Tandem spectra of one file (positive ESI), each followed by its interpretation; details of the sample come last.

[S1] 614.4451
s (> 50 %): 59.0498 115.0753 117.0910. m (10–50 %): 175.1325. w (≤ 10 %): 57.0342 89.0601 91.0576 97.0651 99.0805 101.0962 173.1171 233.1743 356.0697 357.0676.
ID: Likely formula C30H60O11 ([M+NH4]+, ion C30H64NO11+). Class: Organooxygen compounds. Retention time: 7.9 min.
Chance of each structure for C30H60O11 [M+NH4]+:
- CC(O)COC(C)COC(C)COC(C)COC(C)COC(C)COC(C)COC(C)COC(C)COCC1CO1 (in silico), p=0.16
- CC(CO)OCC(C)OCC(C)OCC(C)OCC(C)OCC(C)OCC(C)OCC(C)OCC(C)OCC1CO1 (in silico), p=0.06
- not listed, p=0.78
Fragment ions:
- 233.1743: C12H25O4+
- 175.1325: C9H19O3+
- 173.1171: C9H17O3+
- 117.0910: C6H13O2+
- 115.0753: C6H11O2+
- 99.0805: C6H11O+
- 97.0651: C6H9O+
- 59.0498: C3H7O+
- 57.0342: C3H5O+

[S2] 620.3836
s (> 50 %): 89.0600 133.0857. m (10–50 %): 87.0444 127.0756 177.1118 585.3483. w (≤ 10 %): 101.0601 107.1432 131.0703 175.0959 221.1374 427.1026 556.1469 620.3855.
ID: Likely formula C27H54O14 ([M+NH4]+, ion C27H58NO14+). Retention time: 5.7 min.
Chance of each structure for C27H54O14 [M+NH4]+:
- CCOC(=O)CCOCCOCCOCCOCCOCCOCCOCCOCCOCCOCCOCCO, p=0.30
- OCCOCCOCCOCCOCCOCCOCCOCCOCCOCCOCCOCCOCC1CO1, p=0.13
- COCCOCCOCCOCCOCCOCCOCCOCCOCCOCCOCCOCCC(=O)OC, p=0.07
- not listed, p=0.50
Fragment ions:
- 620.3855: C27H58NO14+ (precursor)
- 585.3483: C27H53O13+
- 177.1118: C8H17O4+
- 175.0959: C8H15O4+
- 133.0857: C6H13O3+
- 131.0703: C6H11O3+
- 127.0756: C7H11O2+
- 101.0601: C5H9O2+
- 89.0600: C4H9O2+
- 87.0444: C4H7O2+

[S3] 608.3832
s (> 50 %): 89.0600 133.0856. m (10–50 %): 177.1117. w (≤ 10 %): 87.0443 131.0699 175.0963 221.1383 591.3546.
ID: HO-PEG13-OH, OCCOCCOCCOCCOCCOCCOCCOCCOCCOCCOCCOCCOCCO; C26H54O14, [M+NH4]+. No standard was run. Class: Organooxygen compounds. Retention time: 5.1 min.
Chance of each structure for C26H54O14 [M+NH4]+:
- HO-PEG13-OH, OCCOCCOCCOCCOCCOCCOCCOCCOCCOCCOCCOCCOCCO, p=0.97
- not listed, p=0.03
Fragment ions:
- 221.1383: C10H21O5+ (*CCOCCOCCOCCOCCO)
- 177.1117: C8H17O4+ (*CCOCCOCCOCCO)
- 133.0856: C6H13O3+ (*CCOCCOCCO)
- 89.0600: C4H9O2+ (*CCOCCO)
- 87.0443: C4H7O2+

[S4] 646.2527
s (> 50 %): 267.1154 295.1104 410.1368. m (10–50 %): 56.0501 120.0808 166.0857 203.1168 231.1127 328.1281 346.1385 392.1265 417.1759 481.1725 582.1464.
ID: Likely formula C30H39N5O9S ([M+H]+, ion C30H40N5O9S+). Class: Carboxylic acids and derivatives. Retention time: 5.3 min.
Chance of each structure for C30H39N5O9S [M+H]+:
- CC(NC(=O)C(CC(=O)O)NC(=O)C(Cc1ccccc1)NC(=O)C(N)CCS(C)=O)C(=O)NC(Cc1ccccc1)C(=O)O (in silico), p=0.13
- CC(N)C(=O)NC(CC(=O)O)C(=O)NC(Cc1ccccc1)C(=O)NC(CCS(C)=O)C(=O)NC(Cc1ccccc1)C(=O)O (in silico), p=0.03
- not listed, p=0.84
Fragment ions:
- 481.1725: C24H25N4O7+
- 410.1368: C23H22O7+•
- 392.1265: C18H22N3O5S+
- 346.1385: C9H24N5O7S+
- 267.1154: C13H19N2O2S+
- 231.1127: C13H15N2O2+
- 203.1168: C10H13N5+•
- 166.0857: C9H12NO2+
- 120.0808: C8H10N+
- 56.0501: C3H6N+

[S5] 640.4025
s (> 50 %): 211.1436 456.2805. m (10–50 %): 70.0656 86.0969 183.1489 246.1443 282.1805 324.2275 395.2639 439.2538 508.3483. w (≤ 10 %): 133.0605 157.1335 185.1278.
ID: Likely formula C30H53N7O8 ([M+H]+, ion C30H54N7O8+). Retention time: 5.4 min.
Fragment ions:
- 508.3483: C26H46N5O5+
- 456.2805: C21H38N5O6+
- 439.2538: C19H33N7O5+•
- 395.2639: C19H39O8+
- 324.2275: C17H30N3O3+
- 282.1805: C14H24N3O3+
- 246.1443: C10H20N3O4+
- 211.1436: C11H19N2O2+
- 185.1278: C9H17N2O2+
- 183.1489: C10H19N2O+
- 157.1335: C8H17N2O+
- 133.0605: C4H9N2O3+
- 86.0969: C5H12N+
- 70.0656: C4H8N+

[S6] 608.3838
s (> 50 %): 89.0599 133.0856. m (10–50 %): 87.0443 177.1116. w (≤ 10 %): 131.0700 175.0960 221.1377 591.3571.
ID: HO-PEG13-OH, OCCOCCOCCOCCOCCOCCOCCOCCOCCOCCOCCOCCOCCO; C26H54O14, [M+NH4]+. No standard was run. Class: Organooxygen compounds. Retention time: 5.1 min.
Chance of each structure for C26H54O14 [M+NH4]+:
- HO-PEG13-OH, OCCOCCOCCOCCOCCOCCOCCOCCOCCOCCOCCOCCOCCO, p=0.97
- not listed, p=0.03
Fragment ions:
- 591.3571: C26H55O14+
- 221.1377: C10H21O5+ (*CCOCCOCCOCCOCCO)
- 177.1116: C8H17O4+ (*CCOCCOCCOCCO)
- 133.0856: C6H13O3+ (*CCOCCOCCO)
- 131.0700: C6H11O3+
- 89.0599: C4H9O2+ (*CCOCCO)
- 87.0443: C4H7O2+

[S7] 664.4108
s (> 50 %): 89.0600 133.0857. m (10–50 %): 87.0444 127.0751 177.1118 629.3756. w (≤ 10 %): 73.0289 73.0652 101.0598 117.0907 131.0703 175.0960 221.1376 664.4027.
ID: Likely formula C29H58O15 ([M+NH4]+, ion C29H62NO15+). Retention time: 5.7 min.
Chance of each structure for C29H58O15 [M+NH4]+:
- CCOC(=O)CCOCCOCCOCCOCCOCCOCCOCCOCCOCCOCCOCCOCCO, p=0.14
- CC1(C)OCC(COCOCCOCCOCCOCCOCCOCCOCCOCCOCCOCCOCCO)O1, p=0.07
- OCCOCCOCCOCCOCCOCCOCCOCCOCCOCCOCCOCCOCCOCC1CO1, p=0.04
- not listed, p=0.75
Fragment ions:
- 629.3756: C29H57O14+
- 221.1376: C10H21O5+
- 177.1118: C8H17O4+
- 175.0960: C8H15O4+
- 133.0857: C6H13O3+
- 131.0703: C6H11O3+
- 127.0751: C7H11O2+
- 117.0907: C6H13O2+
- 101.0598: C5H9O2+
- 89.0600: C4H9O2+
- 87.0444: C4H7O2+

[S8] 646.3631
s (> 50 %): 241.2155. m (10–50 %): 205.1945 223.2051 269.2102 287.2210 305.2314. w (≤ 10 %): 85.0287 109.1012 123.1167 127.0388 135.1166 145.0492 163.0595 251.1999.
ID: Likely formula C28H52O15 ([M+NH4]+, ion C28H56NO15+). Retention time: 6.5 min.
Chance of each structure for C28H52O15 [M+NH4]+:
- O=C(O)C(O)CCCCCCCCCCCCC(O)COC1OC(CO)C(OC2OC(CO)C(O)C(O)C2O)C(O)C1O, p=0.19
- O=C(OC1OC(CO)C(O)C(O)C1O)C(O)CCCCCCCCCCCCC(O)COC1OC(CO)C(O)C(O)C1O (in silico), p=0.04
- not listed, p=0.77
Fragment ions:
- 287.2210: C16H31O4+
- 251.1999: C16H27O2+
- 241.2155: C15H29O2+
- 223.2051: C15H27O+
- 205.1945: C15H25+
- 145.0492: C6H9O4+
- 123.1167: C9H15+
- 109.1012: C8H13+
- 85.0287: C4H5O2+

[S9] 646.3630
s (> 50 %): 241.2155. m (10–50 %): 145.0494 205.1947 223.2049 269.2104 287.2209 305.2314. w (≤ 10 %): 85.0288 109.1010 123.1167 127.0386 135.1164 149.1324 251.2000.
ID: Likely formula C28H52O15 ([M+NH4]+, ion C28H56NO15+). Retention time: 6.6 min.
Chance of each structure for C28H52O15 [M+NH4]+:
- O=C(O)C(O)CCCCCCCCCCCCC(O)COC1OC(CO)C(OC2OC(CO)C(O)C(O)C2O)C(O)C1O, p=0.19
- O=C(OC1OC(CO)C(O)C(O)C1O)C(O)CCCCCCCCCCCCC(O)COC1OC(CO)C(O)C(O)C1O (in silico), p=0.04
- not listed, p=0.77
Fragment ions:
- 287.2209: C16H31O4+
- 269.2104: C16H29O3+
- 241.2155: C15H29O2+
- 223.2049: C15H27O+
- 205.1947: C15H25+
- 145.0494: C6H9O4+
- 123.1167: C9H15+
- 109.1010: C8H13+
- 85.0288: C4H5O2+

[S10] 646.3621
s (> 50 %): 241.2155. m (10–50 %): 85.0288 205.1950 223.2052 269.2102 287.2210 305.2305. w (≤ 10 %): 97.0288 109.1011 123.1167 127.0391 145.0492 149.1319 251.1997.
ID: Likely formula C28H52O15 ([M+NH4]+, ion C28H56NO15+). Retention time: 6.7 min.
Chance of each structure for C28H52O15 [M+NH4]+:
- O=C(O)C(O)CCCCCCCCCCCCC(O)COC1OC(CO)C(OC2OC(CO)C(O)C(O)C2O)C(O)C1O, p=0.19
- O=C(OC1OC(CO)C(O)C(O)C1O)C(O)CCCCCCCCCCCCC(O)COC1OC(CO)C(O)C(O)C1O (in silico), p=0.04
- not listed, p=0.77
Fragment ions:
- 287.2210: C16H31O4+
- 241.2155: C15H29O2+
- 223.2052: C15H27O+
- 205.1950: C15H25+
- 145.0492: C6H9O4+
- 127.0391: C6H7O3+
- 123.1167: C9H15+
- 109.1011: C8H13+
- 85.0288: C4H5O2+

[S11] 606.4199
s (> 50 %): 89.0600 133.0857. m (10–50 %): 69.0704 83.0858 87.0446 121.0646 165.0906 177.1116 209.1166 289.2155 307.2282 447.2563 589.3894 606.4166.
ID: Likely formula C31H56O10 ([M+NH4]+, ion C31H60NO10+). Retention time: 7.7 min.
Fragment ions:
- 606.4166: C31H60NO10+ (precursor)
- 289.2155: C19H29O2+
- 209.1166: C12H17O3+
- 177.1116: C8H17O4+
- 165.0906: C10H13O2+
- 133.0857: C6H13O3+
- 121.0646: C8H9O+
- 89.0600: C4H9O2+
- 87.0446: C4H7O2+
- 83.0858: C6H11+
- 69.0704: C5H9+

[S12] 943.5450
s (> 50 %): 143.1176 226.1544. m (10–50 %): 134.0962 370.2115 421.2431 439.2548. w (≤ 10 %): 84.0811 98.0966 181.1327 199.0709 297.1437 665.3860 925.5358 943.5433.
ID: Composition C47H75N8O12+; not identified further. Class: Peptidomimetics. Retention time: 6.9 min.
Fragment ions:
- 943.5433: C47H75N8O12+ (precursor)
- 421.2431: C20H37O9+
- 370.2115: C19H26N6O2+•
- 226.1544: C11H20N3O2+
- 143.1176: C7H15N2O+
- 134.0962: C9H12N+
- 98.0966: C6H12N+

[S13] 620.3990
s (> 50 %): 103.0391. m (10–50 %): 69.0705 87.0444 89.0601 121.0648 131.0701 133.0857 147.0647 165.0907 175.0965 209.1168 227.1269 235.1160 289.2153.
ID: Likely formula C31H54O11 ([M+NH4]+, ion C31H58NO11+). Retention time: 7.7 min.
Fragment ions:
- 289.2153: C19H29O2+
- 227.1269: C12H19O4+
- 209.1168: C12H17O3+
- 175.0965: C8H15O4+
- 165.0907: C10H13O2+
- 147.0647: C6H11O4+
- 133.0857: C6H13O3+
- 131.0701: C6H11O3+
- 121.0648: C8H9O+
- 103.0391: C4H7O3+
- 89.0601: C4H9O2+
- 87.0444: C4H7O2+
- 69.0705: C5H9+

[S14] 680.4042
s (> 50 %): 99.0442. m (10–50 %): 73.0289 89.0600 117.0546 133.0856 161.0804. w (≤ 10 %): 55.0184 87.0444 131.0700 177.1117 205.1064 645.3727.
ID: Likely formula C29H58O16 ([M+NH4]+, ion C29H62NO16+). Class: Carboxylic acids and derivatives. Retention time: 5.3 min.
Chance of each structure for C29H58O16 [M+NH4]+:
- O=C(O)CCOCCOCCOCCOCCOCCOCCOCCOCCOCCOCCOCCOCCOCCO, p=0.23
- O=C(CCOCCOCCOCCOCCOCCOCCOCCO)OCCOCCOCCOCCOCCOCCO (in silico), p=0.04
- COC(=O)COCCOCCOCCOCCOCCOCCOCCOCCOCCOCCOCCOCCOCCO, p=0.04
- O=C(CCOCCOCCOCCOCCOCCOCCOCCOCCOCCOCCOCCOCCO)OCCO (in silico), p=0.03
- not listed, p=0.66
Fragment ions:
- 205.1064: C9H17O5+
- 177.1117: C8H17O4+
- 161.0804: C7H13O4+
- 133.0856: C6H13O3+
- 117.0546: C5H9O3+
- 99.0442: C5H7O2+
- 89.0600: C4H9O2+
- 87.0444: C4H7O2+
- 73.0289: C3H5O2+

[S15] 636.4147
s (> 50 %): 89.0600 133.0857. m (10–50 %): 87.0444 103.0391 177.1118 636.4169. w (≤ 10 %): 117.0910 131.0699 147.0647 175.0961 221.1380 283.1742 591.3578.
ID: Likely formula C28H58O14 ([M+NH4]+, ion C28H62NO14+). Class: Organooxygen compounds. Retention time: 5.1 min.
Chance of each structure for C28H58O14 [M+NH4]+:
- CCOCCOCCOCCOCCOCCOCCOCCOCCOCCOCCOCCOCCOCCO, p=0.19
- OCCOCCOCCOCCOCCOCCOCCCCOCCOCCOCCOCCOCCOCCO (in silico), p=0.13
- not listed, p=0.68
Fragment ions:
- 636.4169: C28H62NO14+ (precursor)
- 591.3578: C26H55O14+
- 221.1380: C10H21O5+
- 177.1118: C8H17O4+
- 175.0961: C8H15O4+
- 133.0857: C6H13O3+
- 131.0699: C6H11O3+
- 103.0391: C4H7O3+
- 89.0600: C4H9O2+
- 87.0444: C4H7O2+

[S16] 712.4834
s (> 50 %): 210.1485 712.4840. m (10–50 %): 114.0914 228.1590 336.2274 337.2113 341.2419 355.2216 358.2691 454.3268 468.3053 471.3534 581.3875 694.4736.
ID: Likely formula C36H65N5O9 ([M+H]+, ion C36H66N5O9+). Class: Fatty Acyls. Retention time: 5.7 min.
Chance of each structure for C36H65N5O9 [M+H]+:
- O=C(O)CCCCCNC(=O)CCCCCNC(=O)CCCCCNC(=O)CCCCCNC(=O)CCCCCNC(=O)CCCCC(=O)O, p=0.44
- not listed, p=0.56
Fragment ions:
- 712.4840: C36H66N5O9+ (precursor)
- 694.4736: C36H64N5O8+
- 471.3534: C24H47N4O5+
- 454.3268: C24H44N3O5+
- 358.2691: C18H36N3O4+
- 355.2216: C16H29N5O4+•
- 341.2419: C16H31N5O3+•
- 337.2113: C16H27N5O3+•
- 336.2274: C18H30N3O3+
- 228.1590: C12H22NO3+
- 210.1485: C12H20NO2+
- 114.0914: C6H12NO+

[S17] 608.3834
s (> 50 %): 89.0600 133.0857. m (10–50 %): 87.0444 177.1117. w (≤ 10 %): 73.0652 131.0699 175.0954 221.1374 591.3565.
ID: HO-PEG13-OH, OCCOCCOCCOCCOCCOCCOCCOCCOCCOCCOCCOCCOCCO; C26H54O14, [M+NH4]+. No standard was run. Class: Organooxygen compounds. Retention time: 5.1 min.
Chance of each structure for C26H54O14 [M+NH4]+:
- HO-PEG13-OH, OCCOCCOCCOCCOCCOCCOCCOCCOCCOCCOCCOCCOCCO, p=0.97
- not listed, p=0.03
Fragment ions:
- 177.1117: C8H17O4+ (*CCOCCOCCOCCO)
- 133.0857: C6H13O3+ (*CCOCCOCCO)
- 131.0699: C6H11O3+
- 89.0600: C4H9O2+ (*CCOCCO)
- 87.0444: C4H7O2+

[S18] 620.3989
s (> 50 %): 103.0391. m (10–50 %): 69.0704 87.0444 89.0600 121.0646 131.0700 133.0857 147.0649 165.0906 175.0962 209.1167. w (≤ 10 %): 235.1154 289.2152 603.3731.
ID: Likely formula C31H54O11 ([M+NH4]+, ion C31H58NO11+). Retention time: 7.6 min.
Fragment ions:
- 603.3731: C31H55O11+
- 209.1167: C12H17O3+
- 175.0962: C8H15O4+
- 165.0906: C10H13O2+
- 147.0649: C6H11O4+
- 133.0857: C6H13O3+
- 131.0700: C6H11O3+
- 121.0646: C8H9O+
- 103.0391: C4H7O3+
- 89.0600: C4H9O2+
- 87.0444: C4H7O2+
- 69.0704: C5H9+

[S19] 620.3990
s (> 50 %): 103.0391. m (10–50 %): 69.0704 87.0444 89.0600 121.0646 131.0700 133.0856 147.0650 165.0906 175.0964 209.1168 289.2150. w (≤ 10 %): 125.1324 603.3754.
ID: Likely formula C31H54O11 ([M+NH4]+, ion C31H58NO11+). Retention time: 7.6 min.
Fragment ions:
- 603.3754: C31H55O11+
- 209.1168: C12H17O3+
- 175.0964: C8H15O4+
- 165.0906: C10H13O2+
- 147.0650: C6H11O4+
- 133.0856: C6H13O3+
- 131.0700: C6H11O3+
- 125.1324: C9H17+
- 121.0646: C8H9O+
- 103.0391: C4H7O3+
- 89.0600: C4H9O2+
- 87.0444: C4H7O2+
- 69.0704: C5H9+

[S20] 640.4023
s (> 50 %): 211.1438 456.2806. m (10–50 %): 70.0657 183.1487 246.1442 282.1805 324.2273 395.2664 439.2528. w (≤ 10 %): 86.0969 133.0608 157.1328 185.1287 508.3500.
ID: Likely formula C30H53N7O8 ([M+H]+, ion C30H54N7O8+). Retention time: 5.5 min.
Fragment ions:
- 508.3500: C26H46N5O5+
- 456.2806: C21H38N5O6+
- 439.2528: C19H33N7O5+•
- 395.2664: C20H35N4O4+
- 282.1805: C14H24N3O3+
- 246.1442: C10H20N3O4+
- 211.1438: C11H19N2O2+
- 185.1287: C9H17N2O2+
- 183.1487: C10H19N2O+
- 157.1328: C8H17N2O+
- 133.0608: C4H9N2O3+
- 86.0969: C5H12N+
- 70.0657: C4H8N+

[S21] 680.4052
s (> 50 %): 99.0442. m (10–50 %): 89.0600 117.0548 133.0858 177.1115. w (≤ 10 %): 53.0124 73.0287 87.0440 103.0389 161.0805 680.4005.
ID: Likely formula C29H58O16 ([M+NH4]+, ion C29H62NO16+). Retention time: 5.4 min.
Chance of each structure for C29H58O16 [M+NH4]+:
- O=C(O)CCOCCOCCOCCOCCOCCOCCOCCOCCOCCOCCOCCOCCOCCO, p=0.23
- O=C(CCOCCOCCOCCOCCOCCOCCOCCO)OCCOCCOCCOCCOCCOCCO (in silico), p=0.04
- COC(=O)COCCOCCOCCOCCOCCOCCOCCOCCOCCOCCOCCOCCOCCO, p=0.04
- O=C(CCOCCOCCOCCOCCOCCOCCOCCOCCOCCOCCOCCOCCO)OCCO (in silico), p=0.03
- not listed, p=0.66
Fragment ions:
- 680.4005: C29H62NO16+ (precursor)
- 177.1115: C8H17O4+
- 161.0805: C7H13O4+
- 133.0858: C6H13O3+
- 117.0548: C5H9O3+
- 103.0389: C4H7O3+
- 99.0442: C5H7O2+
- 89.0600: C4H9O2+
- 87.0440: C4H7O2+
- 73.0287: C3H5O2+

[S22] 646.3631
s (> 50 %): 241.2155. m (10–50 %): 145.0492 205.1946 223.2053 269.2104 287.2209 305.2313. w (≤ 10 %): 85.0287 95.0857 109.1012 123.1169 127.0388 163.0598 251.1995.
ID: Likely formula C28H52O15 ([M+NH4]+, ion C28H56NO15+). Retention time: 6.6 min.
Chance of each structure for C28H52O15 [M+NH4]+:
- O=C(O)C(O)CCCCCCCCCCCCC(O)COC1OC(CO)C(OC2OC(CO)C(O)C(O)C2O)C(O)C1O, p=0.19
- O=C(OC1OC(CO)C(O)C(O)C1O)C(O)CCCCCCCCCCCCC(O)COC1OC(CO)C(O)C(O)C1O (in silico), p=0.04
- not listed, p=0.77
Fragment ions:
- 287.2209: C16H31O4+
- 269.2104: C16H29O3+
- 241.2155: C15H29O2+
- 223.2053: C15H27O+
- 205.1946: C15H25+
- 163.0598: C6H11O5+
- 145.0492: C6H9O4+
- 127.0388: C6H7O3+
- 123.1169: C9H15+
- 109.1012: C8H13+
- 85.0287: C4H5O2+

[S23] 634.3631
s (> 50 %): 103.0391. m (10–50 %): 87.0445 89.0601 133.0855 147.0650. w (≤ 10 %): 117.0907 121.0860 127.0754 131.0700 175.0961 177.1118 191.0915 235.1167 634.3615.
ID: Likely formula C27H52O15 ([M+NH4]+, ion C27H56NO15+). Class: Carboxylic acids and derivatives. Retention time: 5.7 min.
Chance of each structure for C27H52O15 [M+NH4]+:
- CCOC(=O)CCOCCOCCOCCOCCOCCOCCOCCOCCOCCOCCOCC(=O)O, p=0.15
- COC(=O)CCOCCOCCOCCOCCOCCOCCOCCOCCOCCOCCOCC(=O)OC, p=0.06
- not listed, p=0.79
Fragment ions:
- 634.3615: C27H56NO15+ (precursor)
- 177.1118: C8H17O4+
- 175.0961: C8H15O4+
- 147.0650: C6H11O4+
- 133.0855: C6H13O3+
- 131.0700: C6H11O3+
- 127.0754: C7H11O2+
- 103.0391: C4H7O3+
- 89.0601: C4H9O2+
- 87.0445: C4H7O2+

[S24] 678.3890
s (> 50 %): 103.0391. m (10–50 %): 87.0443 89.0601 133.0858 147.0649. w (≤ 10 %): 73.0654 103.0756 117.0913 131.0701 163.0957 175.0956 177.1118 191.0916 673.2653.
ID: Likely formula C29H56O16 ([M+NH4]+, ion C29H60NO16+). Class: Carboxylic acids and derivatives. Retention time: 5.8 min.
Chance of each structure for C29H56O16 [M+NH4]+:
- CCOC(=O)CCOCCOCCOCCOCCOCCOCCOCCOCCOCCOCCOCCOCC(=O)O, p=0.31
- COC(=O)CCOCCOCCOCCOCCOCCOCCOCCOCCOCCOCCOCCOCC(=O)OC, p=0.06
- COC(=O)COCCOCCOCCOCCOCCOCCOCCOCCOCCOCCOCCOCCOC(C)=O, p=0.05
- COC(=O)CCOCCOCCOCCOCCOCCOCCOCCOCCOCCOCCOCCOCCC(=O)O, p=0.04
- not listed, p=0.54
Fragment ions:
- 191.0916: C8H15O5+
- 177.1118: C8H17O4+
- 175.0956: C8H15O4+
- 163.0957: C7H15O4+
- 147.0649: C6H11O4+
- 133.0858: C6H13O3+
- 131.0701: C6H11O3+
- 117.0913: C6H13O2+
- 103.0756: C5H11O2+
- 103.0391: C4H7O3+
- 89.0601: C4H9O2+
- 87.0443: C4H7O2+
- 73.0654: C4H9O+

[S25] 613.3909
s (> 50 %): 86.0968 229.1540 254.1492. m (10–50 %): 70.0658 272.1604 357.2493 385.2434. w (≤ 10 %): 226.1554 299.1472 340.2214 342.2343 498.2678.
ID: Likely formula C29H52N6O8 ([M+H]+, ion C29H53N6O8+). Class: Polypeptides. Retention time: 5.8 min.
Fragment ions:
- 357.2493: C17H33N4O4+
- 342.2343: C12H32N5O6+
- 272.1604: C12H22N3O4+
- 254.1492: C12H20N3O3+
- 229.1540: C11H21N2O3+
- 226.1554: C11H20N3O2+
- 86.0968: C5H12N+
- 70.0658: C4H8N+

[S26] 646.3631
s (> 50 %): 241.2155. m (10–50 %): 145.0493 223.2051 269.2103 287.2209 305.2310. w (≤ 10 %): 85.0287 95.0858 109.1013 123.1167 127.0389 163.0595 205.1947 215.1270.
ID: Likely formula C28H52O15 ([M+NH4]+, ion C28H56NO15+). Retention time: 6.6 min.
Chance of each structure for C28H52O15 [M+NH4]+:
- O=C(O)C(O)CCCCCCCCCCCCC(O)COC1OC(CO)C(OC2OC(CO)C(O)C(O)C2O)C(O)C1O, p=0.19
- O=C(OC1OC(CO)C(O)C(O)C1O)C(O)CCCCCCCCCCCCC(O)COC1OC(CO)C(O)C(O)C1O (in silico), p=0.04
- not listed, p=0.77
Fragment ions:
- 287.2209: C16H31O4+
- 269.2103: C16H29O3+
- 241.2155: C15H29O2+
- 223.2051: C15H27O+
- 215.1270: C11H19O4+
- 205.1947: C15H25+
- 163.0595: C6H11O5+
- 145.0493: C6H9O4+
- 127.0389: C6H7O3+
- 123.1167: C9H15+
- 109.1013: C8H13+
- 85.0287: C4H5O2+

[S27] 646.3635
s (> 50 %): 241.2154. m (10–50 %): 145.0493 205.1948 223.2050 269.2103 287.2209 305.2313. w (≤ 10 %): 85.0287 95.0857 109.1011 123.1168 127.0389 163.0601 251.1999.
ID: Likely formula C28H52O15 ([M+NH4]+, ion C28H56NO15+). Retention time: 6.5 min.
Chance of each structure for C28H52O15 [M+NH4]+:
- O=C(O)C(O)CCCCCCCCCCCCC(O)COC1OC(CO)C(OC2OC(CO)C(O)C(O)C2O)C(O)C1O, p=0.19
- O=C(OC1OC(CO)C(O)C(O)C1O)C(O)CCCCCCCCCCCCC(O)COC1OC(CO)C(O)C(O)C1O (in silico), p=0.04
- not listed, p=0.77
Fragment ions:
- 287.2209: C16H31O4+
- 269.2103: C16H29O3+
- 251.1999: C16H27O2+
- 241.2154: C15H29O2+
- 223.2050: C15H27O+
- 205.1948: C15H25+
- 145.0493: C6H9O4+
- 127.0389: C6H7O3+
- 123.1168: C9H15+
- 109.1011: C8H13+
- 85.0287: C4H5O2+

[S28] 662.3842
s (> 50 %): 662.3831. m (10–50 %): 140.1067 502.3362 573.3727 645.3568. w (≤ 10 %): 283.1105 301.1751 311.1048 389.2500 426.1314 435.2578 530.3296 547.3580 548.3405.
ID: Likely formula C30H53N7O8 ([M+Na]+, ion C30H53N7NaO8+). This ion alone may not settle the call. Retention time: 5.4 min.
Fragment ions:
- 662.3831: C30H53N7NaO8+ (precursor)
- 645.3568: C30H50N6NaO8+
- 573.3727: C28H50N6NaO5+
- 547.3580: C26H48N6NaO5+
- 530.3296: C23H44N7O7+
- 435.2578: C20H36N4NaO5+
- 283.1105: C19H13N3+•
- 140.1067: C8H14NO+

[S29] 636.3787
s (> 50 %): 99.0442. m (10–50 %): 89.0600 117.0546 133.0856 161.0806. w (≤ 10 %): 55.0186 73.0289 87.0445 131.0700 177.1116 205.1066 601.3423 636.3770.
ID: Likely formula C27H54O15 ([M+NH4]+, ion C27H58NO15+). Class: Carboxylic acids and derivatives. Retention time: 5.3 min.
Chance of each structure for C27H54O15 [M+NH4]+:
- O=C(O)CCOCCOCCOCCOCCOCCOCCOCCOCCOCCOCCOCCOCCO, p=0.30
- O=C(CCOCCOCCOCCOCCOCCOCCO)OCCOCCOCCOCCOCCOCCO (in silico), p=0.04
- O=C(CCOCCOCCOCCOCCOCCOCCOCCOCCOCCOCCOCCO)OCCO (in silico), p=0.03
- not listed, p=0.63
Fragment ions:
- 636.3770: C27H58NO15+ (precursor)
- 205.1066: C9H17O5+
- 177.1116: C8H17O4+
- 161.0806: C7H13O4+
- 133.0856: C6H13O3+
- 117.0546: C5H9O3+
- 99.0442: C5H7O2+
- 89.0600: C4H9O2+
- 87.0445: C4H7O2+
- 73.0289: C3H5O2+

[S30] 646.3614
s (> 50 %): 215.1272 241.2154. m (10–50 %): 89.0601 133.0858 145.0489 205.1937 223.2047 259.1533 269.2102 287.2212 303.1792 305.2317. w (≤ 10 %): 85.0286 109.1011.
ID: Likely formula C28H52O15 ([M+NH4]+, ion C28H56NO15+). Retention time: 6.6 min.
Chance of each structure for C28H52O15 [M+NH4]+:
- O=C(O)C(O)CCCCCCCCCCCCC(O)COC1OC(CO)C(OC2OC(CO)C(O)C(O)C2O)C(O)C1O, p=0.18
- O=C(OC1OC(CO)C(O)C(O)C1O)C(O)CCCCCCCCCCCCC(O)COC1OC(CO)C(O)C(O)C1O (in silico), p=0.04
- not listed, p=0.78
Fragment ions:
- 305.2317: C16H33O5+
- 287.2212: C16H31O4+
- 259.1533: C13H23O5+
- 241.2154: C15H29O2+
- 215.1272: C11H19O4+
- 145.0489: C6H9O4+
- 133.0858: C6H13O3+
- 109.1011: C8H13+
- 89.0601: C4H9O2+
- 85.0286: C4H5O2+

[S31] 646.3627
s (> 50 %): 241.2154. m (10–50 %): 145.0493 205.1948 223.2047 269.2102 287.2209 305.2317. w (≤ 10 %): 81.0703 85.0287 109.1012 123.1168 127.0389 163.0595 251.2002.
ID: Likely formula C28H52O15 ([M+NH4]+, ion C28H56NO15+). Retention time: 6.5 min.
Chance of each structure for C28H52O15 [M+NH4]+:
- O=C(O)C(O)CCCCCCCCCCCCC(O)COC1OC(CO)C(OC2OC(CO)C(O)C(O)C2O)C(O)C1O, p=0.19
- O=C(OC1OC(CO)C(O)C(O)C1O)C(O)CCCCCCCCCCCCC(O)COC1OC(CO)C(O)C(O)C1O (in silico), p=0.04
- not listed, p=0.77
Fragment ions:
- 305.2317: C16H33O5+
- 287.2209: C16H31O4+
- 241.2154: C15H29O2+
- 223.2047: C15H27O+
- 205.1948: C15H25+
- 163.0595: C6H11O5+
- 145.0493: C6H9O4+
- 123.1168: C9H15+
- 109.1012: C8H13+
- 85.0287: C4H5O2+

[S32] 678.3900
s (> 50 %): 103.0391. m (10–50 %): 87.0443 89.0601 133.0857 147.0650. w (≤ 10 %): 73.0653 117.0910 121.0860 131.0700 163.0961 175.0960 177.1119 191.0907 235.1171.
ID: Likely formula C29H56O16 ([M+NH4]+, ion C29H60NO16+). Retention time: 5.8 min.
Chance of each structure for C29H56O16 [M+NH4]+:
- CCOC(=O)CCOCCOCCOCCOCCOCCOCCOCCOCCOCCOCCOCCOCC(=O)O, p=0.31
- COC(=O)CCOCCOCCOCCOCCOCCOCCOCCOCCOCCOCCOCCOCC(=O)OC, p=0.06
- COC(=O)COCCOCCOCCOCCOCCOCCOCCOCCOCCOCCOCCOCCOC(C)=O, p=0.05
- COC(=O)CCOCCOCCOCCOCCOCCOCCOCCOCCOCCOCCOCCOCCC(=O)O, p=0.04
- not listed, p=0.54
Fragment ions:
- 235.1171: C10H19O6+
- 191.0907: C8H15O5+
- 177.1119: C8H17O4+
- 175.0960: C8H15O4+
- 163.0961: C7H15O4+
- 147.0650: C6H11O4+
- 133.0857: C6H13O3+
- 131.0700: C6H11O3+
- 121.0860: C5H13O3+
- 117.0910: C6H13O2+
- 103.0391: C4H7O3+
- 89.0601: C4H9O2+
- 87.0443: C4H7O2+

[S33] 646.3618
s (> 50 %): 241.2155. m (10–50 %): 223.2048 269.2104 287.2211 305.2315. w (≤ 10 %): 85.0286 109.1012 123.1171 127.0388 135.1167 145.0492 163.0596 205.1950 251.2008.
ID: Likely formula C28H52O15 ([M+NH4]+, ion C28H56NO15+). Retention time: 6.5 min.
Chance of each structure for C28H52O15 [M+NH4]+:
- O=C(O)C(O)CCCCCCCCCCCCC(O)COC1OC(CO)C(OC2OC(CO)C(O)C(O)C2O)C(O)C1O, p=0.19
- O=C(OC1OC(CO)C(O)C(O)C1O)C(O)CCCCCCCCCCCCC(O)COC1OC(CO)C(O)C(O)C1O (in silico), p=0.04
- not listed, p=0.77
Fragment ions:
- 305.2315: C16H33O5+
- 287.2211: C16H31O4+
- 269.2104: C16H29O3+
- 251.2008: C16H27O2+
- 241.2155: C15H29O2+
- 223.2048: C15H27O+
- 205.1950: C15H25+
- 145.0492: C6H9O4+
- 123.1171: C9H15+
- 109.1012: C8H13+
- 85.0286: C4H5O2+

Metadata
Sample origin: Microcystis aeruginosa
Instrument: Orbitrap Fusion
Material: cyanobacterial culture
Strain: PCC7806
Dataset: Microcystis cobalamin chemotyping
Repository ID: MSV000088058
